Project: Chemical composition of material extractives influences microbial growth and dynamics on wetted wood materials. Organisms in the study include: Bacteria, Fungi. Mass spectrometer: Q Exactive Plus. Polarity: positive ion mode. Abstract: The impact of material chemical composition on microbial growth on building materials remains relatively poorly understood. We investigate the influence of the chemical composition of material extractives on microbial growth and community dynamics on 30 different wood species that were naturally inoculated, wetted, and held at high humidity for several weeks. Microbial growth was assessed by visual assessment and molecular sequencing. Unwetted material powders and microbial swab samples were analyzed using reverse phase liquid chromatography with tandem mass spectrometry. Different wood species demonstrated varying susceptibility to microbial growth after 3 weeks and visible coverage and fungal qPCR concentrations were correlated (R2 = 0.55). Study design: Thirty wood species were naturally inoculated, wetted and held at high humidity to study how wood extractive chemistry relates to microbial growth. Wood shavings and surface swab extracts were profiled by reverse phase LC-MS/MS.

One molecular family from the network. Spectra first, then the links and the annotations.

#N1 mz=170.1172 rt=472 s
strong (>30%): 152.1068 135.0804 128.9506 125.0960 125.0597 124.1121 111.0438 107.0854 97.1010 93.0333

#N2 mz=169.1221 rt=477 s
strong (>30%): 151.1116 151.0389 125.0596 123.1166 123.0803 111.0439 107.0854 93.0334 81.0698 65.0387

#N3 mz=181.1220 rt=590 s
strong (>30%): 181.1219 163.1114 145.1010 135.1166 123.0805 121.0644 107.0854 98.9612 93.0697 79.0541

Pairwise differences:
N3 = N2 +C (11.9999)
N1 = N2 +N -CH (0.9951)

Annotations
N3: C11H16O2, [M+H]+: Dihydroactinidiolide or an isomer (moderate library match). CC1(C)CCCC2(C)OC(=O)C=C12. Class: Benzofurans.
N2: The ion is C10H17O2+.
N1: Fragment formulas: 152.1068 C9H14NO+, 125.0960 C8H13O+, 125.0597 C7H9O2+, 111.0438 C6H7O2+, 107.0854 C8H11+, 97.1010 C7H13+. The ion is C9H16NO2+. Confidence 1.00.
